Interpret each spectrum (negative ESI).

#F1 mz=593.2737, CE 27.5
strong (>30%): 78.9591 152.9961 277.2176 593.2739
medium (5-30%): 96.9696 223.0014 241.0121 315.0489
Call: Fragments: 277.2176 C18H29O2-, 241.0121 C6H10O8P-, 152.9961 C3H6O5P-, 78.9591 O3P-. [M-H]- of LPI 18:3, C27H47O12P (rule-based lipid annotation).

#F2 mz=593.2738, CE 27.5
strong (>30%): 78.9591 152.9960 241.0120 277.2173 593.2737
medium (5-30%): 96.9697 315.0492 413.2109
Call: Level 3: LPI 18:3 | C27H47O12P | [M-H]-.

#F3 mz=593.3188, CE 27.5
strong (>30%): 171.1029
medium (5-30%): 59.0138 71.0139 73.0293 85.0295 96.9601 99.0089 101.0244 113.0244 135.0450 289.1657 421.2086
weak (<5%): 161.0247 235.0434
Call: Main product ions: 421.2086 C19H33O10-, 289.1657 C14H25O6-, 171.1029 C9H15O3-, 71.0139 C3H3O2-. Ion formula C28H49O13-; adduct and structure open. Estimated probability 0.94.

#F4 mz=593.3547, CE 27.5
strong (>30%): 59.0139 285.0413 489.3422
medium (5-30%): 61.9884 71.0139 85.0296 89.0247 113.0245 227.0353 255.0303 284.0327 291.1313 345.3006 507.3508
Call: Main product ions: 85.0296 C4H5O2-, 71.0139 C3H3O2-, 59.0139 C2H3O2-. Likely formula C29H54O12 ([M-H]-, ion C29H53O12-). Estimated probability 0.90.

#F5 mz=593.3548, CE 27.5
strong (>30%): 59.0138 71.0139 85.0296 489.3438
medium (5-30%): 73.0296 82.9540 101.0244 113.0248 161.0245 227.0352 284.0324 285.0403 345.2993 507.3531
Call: Peaks explained: 489.3438 C26H49O8-, 85.0296 C4H5O2-, 71.0139 C3H3O2-, 59.0138 C2H3O2-. Likely formula C29H54O12 ([M-H]-, ion C29H53O12-). Estimated probability 0.91.

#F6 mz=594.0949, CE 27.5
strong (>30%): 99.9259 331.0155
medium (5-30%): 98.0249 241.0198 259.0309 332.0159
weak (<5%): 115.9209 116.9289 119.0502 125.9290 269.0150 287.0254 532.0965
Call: Unknown.

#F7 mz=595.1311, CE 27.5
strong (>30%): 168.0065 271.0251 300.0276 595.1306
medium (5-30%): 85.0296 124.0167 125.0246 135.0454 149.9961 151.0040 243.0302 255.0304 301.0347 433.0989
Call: Assigned ions: 433.0989 C17H21O13-, 135.0454 C8H7O2-, 125.0246 C6H5O3-, 85.0296 C4H5O2-. Likely formula C26H28O16 ([M-H]-, ion C26H27O16-). Estimated probability 0.99.

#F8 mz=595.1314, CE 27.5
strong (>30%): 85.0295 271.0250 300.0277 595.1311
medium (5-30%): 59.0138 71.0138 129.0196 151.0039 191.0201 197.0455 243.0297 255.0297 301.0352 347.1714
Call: Peaks explained: 301.0352 C15H9O7-, 197.0455 C9H9O5-, 191.0201 C6H7O7-, 129.0196 C5H5O4-, 85.0295 C4H5O2-, 59.0138 C2H3O2-. Likely formula C26H28O16 ([M-H]-, ion C26H27O16-). Estimated probability 0.98.

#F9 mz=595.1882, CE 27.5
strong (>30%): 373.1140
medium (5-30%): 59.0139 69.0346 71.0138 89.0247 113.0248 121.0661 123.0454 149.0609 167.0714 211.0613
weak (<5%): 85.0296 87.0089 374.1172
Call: Assigned ions: 373.1140 C16H21O10-, 211.0613 C10H11O5-, 167.0714 C9H11O3-, 149.0609 C9H9O2-, 123.0454 C7H7O2-, 59.0139 C2H3O2-. Ion formula C24H35O17-; adduct and structure open. Estimated probability 0.91.

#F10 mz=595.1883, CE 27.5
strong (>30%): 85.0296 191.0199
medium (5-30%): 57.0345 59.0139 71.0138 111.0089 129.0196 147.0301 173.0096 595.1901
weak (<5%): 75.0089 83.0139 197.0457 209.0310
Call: Assigned ions: 191.0199 C6H7O7-, 129.0196 C5H5O4-, 85.0296 C4H5O2-. Tentative composition C24H35O17-. Estimated probability 0.87.

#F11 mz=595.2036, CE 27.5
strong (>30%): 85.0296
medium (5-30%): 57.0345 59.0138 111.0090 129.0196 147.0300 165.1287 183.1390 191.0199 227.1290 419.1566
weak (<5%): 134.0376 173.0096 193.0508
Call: Fragments: 191.0199 C6H7O7-, 129.0196 C5H5O4-, 85.0296 C4H5O2-, 57.0345 C3H5O-. Likely formula C28H36O14 ([M-H]-, ion C28H35O14-). Estimated probability 0.99.

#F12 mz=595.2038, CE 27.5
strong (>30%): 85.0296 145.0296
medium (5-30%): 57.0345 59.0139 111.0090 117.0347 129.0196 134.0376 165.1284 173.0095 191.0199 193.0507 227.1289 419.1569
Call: Assigned ions: 145.0296 C9H5O2-, 129.0196 C5H5O4-, 85.0296 C4H5O2-, 57.0345 C3H5O-. Likely formula C28H36O14 ([M-H]-, ion C28H35O14-). Estimated probability 0.98.

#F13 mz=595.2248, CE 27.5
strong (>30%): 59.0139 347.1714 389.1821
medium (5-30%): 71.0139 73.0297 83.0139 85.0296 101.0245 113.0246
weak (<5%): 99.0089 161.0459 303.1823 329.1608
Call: Peaks explained: 389.1821 C18H29O9-, 347.1714 C16H27O8-, 101.0245 C4H5O3-, 85.0296 C4H5O2-, 71.0139 C3H3O2-, 59.0139 C2H3O2-. Ion formula C25H39O16-; adduct and structure open. Estimated probability 0.93.

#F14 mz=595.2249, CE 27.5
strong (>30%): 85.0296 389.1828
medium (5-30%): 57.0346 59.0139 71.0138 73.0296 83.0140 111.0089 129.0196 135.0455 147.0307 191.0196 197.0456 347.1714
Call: Fragments: 389.1828 C18H29O9-, 347.1714 C16H27O8-, 129.0196 C5H5O4-, 85.0296 C4H5O2-, 71.0138 C3H3O2-, 59.0139 C2H3O2-. Tentative composition C25H39O16-. Estimated probability 0.84.

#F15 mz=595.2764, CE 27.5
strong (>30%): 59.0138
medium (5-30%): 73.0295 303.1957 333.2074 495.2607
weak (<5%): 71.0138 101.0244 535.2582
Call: Assigned ions: 495.2607 C26H39O9-, 333.2074 C20H29O4-, 59.0138 C2H3O2-. Ion formula C30H43O12-; adduct and structure open. Estimated probability 1.00.

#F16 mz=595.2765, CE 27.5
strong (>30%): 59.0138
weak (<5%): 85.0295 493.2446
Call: Ion formula C30H43O12-; adduct and structure open. Estimated probability 1.00.

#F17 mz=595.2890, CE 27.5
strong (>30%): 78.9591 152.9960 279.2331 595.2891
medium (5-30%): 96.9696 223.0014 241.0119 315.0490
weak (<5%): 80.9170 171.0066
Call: Main product ions: 279.2331 C18H31O2-, 241.0119 C6H10O8P-, 152.9960 C3H6O5P-, 78.9591 O3P-. Level 3: LPI 18:2 | C27H49O12P | [M-H]-. Double-bond position and branching are not determined.

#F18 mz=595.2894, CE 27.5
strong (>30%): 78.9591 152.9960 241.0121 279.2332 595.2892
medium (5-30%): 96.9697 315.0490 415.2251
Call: Fragments: 279.2332 C18H31O2-, 78.9591 O3P-. lysophosphatidylinositol; LPI 18:2; C27H49O12P; [M-H]-.

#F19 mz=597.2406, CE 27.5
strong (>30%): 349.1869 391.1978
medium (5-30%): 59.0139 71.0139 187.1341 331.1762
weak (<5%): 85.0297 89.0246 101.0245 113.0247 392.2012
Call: Ion formula C25H41O16-; adduct and structure open. Estimated probability 0.94.

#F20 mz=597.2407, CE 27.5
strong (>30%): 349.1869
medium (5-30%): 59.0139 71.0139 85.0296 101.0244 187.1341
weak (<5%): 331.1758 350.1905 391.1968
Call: Fragments: 349.1869 C16H29O8-, 187.1341 C10H19O3-, 101.0244 C4H5O3-, 85.0296 C4H5O2-, 71.0139 C3H3O2-, 59.0139 C2H3O2-. Ion formula C25H41O16-; adduct and structure open. Estimated probability 0.94.

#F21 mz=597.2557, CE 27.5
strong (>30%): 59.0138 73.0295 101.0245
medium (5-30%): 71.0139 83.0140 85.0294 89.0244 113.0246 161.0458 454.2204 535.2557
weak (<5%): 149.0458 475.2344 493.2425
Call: Fragments: 73.0295 C3H5O2-, 59.0138 C2H3O2-. Likely formula C29H42O13 ([M-H]-, ion C29H41O13-). Estimated probability 0.95.

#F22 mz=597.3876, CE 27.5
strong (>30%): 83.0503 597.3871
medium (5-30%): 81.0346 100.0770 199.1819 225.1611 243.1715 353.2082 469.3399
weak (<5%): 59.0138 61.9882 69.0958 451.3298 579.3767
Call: Fragments: 469.3399 C24H45N4O5-, 243.1715 C12H23N2O3-, 83.0503 C5H7O-, 81.0346 C5H5O-. Likely formula C30H54N4O8 ([M-H]-, ion C30H53N4O8-). Class: Fatty Acyls. Estimated probability 1.00.
Candidates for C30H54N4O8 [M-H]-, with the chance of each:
  O=C(O)CCCCC(=O)NCCCCCCNC(=O)CCCCC(=O)NCCCCCCNC(=O)CCCCC(=O)O (in silico), p=0.16
  O=C(O)CCCCCNC(=O)CCCCCNC(=O)CCCCCNC(=O)CCCCCNC(=O)CCCCC(=O)O, p=0.07
  other, p=0.77

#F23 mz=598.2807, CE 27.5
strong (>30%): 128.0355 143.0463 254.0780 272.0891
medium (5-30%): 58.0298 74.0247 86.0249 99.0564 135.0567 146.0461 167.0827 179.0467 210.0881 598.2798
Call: Fragments: 272.0891 C10H14N3O6-, 254.0780 C10H12N3O5-, 143.0463 C5H7N2O3-, 128.0355 C5H6NO3-, 99.0564 C4H7N2O-, 74.0247 C2H4NO2-. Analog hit: LTC4 | CCCCCC=CCC=CC=CC=CC(SCC(N=C(O)CCC(N)C(=O)O)C(O)=NCC(=O)O)C(O)CCCC(=O)O | [M-H]- | delta -26.0157 | -C2H2. (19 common, 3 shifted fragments) Likely C28H45N3O9S, observed as [M-H]-. Most simply C2H2 fewer, position undetermined. The formula is firmer than the structure.

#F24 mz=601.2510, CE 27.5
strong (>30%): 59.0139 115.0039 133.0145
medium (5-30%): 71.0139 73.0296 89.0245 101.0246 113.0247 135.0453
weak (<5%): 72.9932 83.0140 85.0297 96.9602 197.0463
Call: Fragment formulas: 133.0145 C4H5O5-, 115.0039 C4H3O4-, 71.0139 C3H3O2-, 59.0139 C2H3O2-. Tentative composition C28H41O14-. Estimated probability 0.60.

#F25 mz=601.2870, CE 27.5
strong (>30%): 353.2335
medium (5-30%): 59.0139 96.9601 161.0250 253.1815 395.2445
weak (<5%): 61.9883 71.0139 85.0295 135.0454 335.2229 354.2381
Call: Fragments: 353.2335 C20H33O5-, 253.1815 C15H25O3-, 59.0139 C2H3O2-. Likely formula C29H46O13 ([M-H]-, ion C29H45O13-). Class: Prenol lipids. Estimated probability 0.94.

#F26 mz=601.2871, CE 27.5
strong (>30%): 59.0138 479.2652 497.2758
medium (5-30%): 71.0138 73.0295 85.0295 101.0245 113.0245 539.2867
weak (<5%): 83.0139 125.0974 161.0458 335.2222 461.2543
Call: Fragments: 539.2867 C28H43O10-, 497.2758 C26H41O9-, 479.2652 C26H39O8-, 85.0295 C4H5O2-, 71.0138 C3H3O2-, 59.0138 C2H3O2-. Ion formula C29H45O13-; adduct and structure open. Estimated probability 0.99.

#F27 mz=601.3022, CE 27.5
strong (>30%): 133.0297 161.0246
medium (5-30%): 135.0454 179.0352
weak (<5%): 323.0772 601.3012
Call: Fragments: 161.0246 C9H5O3-, 133.0297 C8H5O2-. Likely formula C33H46O10 ([M-H]-, ion C33H45O10-). Estimated probability 0.96.

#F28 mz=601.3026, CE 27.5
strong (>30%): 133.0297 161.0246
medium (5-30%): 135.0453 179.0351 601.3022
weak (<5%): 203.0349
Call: Main product ions: 179.0351 C9H7O4-, 161.0246 C9H5O3-, 135.0453 C8H7O2-, 133.0297 C8H5O2-. Likely formula C33H46O10 ([M-H]-, ion C33H45O10-). Estimated probability 0.96.

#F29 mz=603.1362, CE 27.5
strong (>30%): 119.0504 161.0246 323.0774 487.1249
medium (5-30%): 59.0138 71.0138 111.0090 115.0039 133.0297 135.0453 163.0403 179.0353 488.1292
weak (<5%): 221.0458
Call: Peaks explained: 487.1249 C24H23O11-, 323.0774 C15H15O8-, 163.0403 C9H7O3-, 161.0246 C9H5O3-, 133.0297 C8H5O2-, 119.0504 C8H7O-. Tentative composition C28H27O15-. Estimated probability 0.84.

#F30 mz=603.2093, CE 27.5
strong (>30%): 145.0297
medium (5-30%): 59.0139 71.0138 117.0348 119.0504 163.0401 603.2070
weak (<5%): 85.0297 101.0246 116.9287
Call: Likely formula C30H36O13 ([M-H]-, ion C30H35O13-). Estimated probability 0.99.

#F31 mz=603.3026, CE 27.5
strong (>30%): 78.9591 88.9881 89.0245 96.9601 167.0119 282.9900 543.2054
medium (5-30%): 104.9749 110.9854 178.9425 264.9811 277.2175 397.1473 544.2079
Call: Unknown.

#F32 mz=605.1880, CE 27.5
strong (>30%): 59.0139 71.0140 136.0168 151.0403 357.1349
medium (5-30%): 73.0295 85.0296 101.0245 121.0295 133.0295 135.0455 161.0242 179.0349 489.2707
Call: Assigned ions: 357.1349 C20H21O6-, 151.0403 C8H7O3-, 59.0139 C2H3O2-. Likely formula C29H34O14 ([M-H]-, ion C29H33O14-). Estimated probability 0.93.
Candidates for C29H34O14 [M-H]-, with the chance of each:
  COc1cc(C2OCC3C(c4ccc(OC5OC(COC(=O)CC(=O)O)C(O)C(O)C5O)c(OC)c4)OCC23)ccc1O (in silico), p=0.22
  other, p=0.78

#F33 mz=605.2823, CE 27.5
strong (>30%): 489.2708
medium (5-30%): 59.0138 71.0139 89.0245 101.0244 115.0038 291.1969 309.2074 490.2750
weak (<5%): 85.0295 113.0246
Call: Fragment formulas: 489.2708 C24H41O10-, 291.1969 C18H27O3-, 115.0038 C4H3O4-, 89.0245 C3H5O3-, 71.0139 C3H3O2-, 59.0138 C2H3O2-. Tentative composition C28H45O14-. Estimated probability 0.64.

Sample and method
Species named by the depositors: Leonurus japonicus
Mass spectrometer: Q Exactive
Study: Reference metabolome of Leonurus japonicus, several tissues, redundant spectra removed
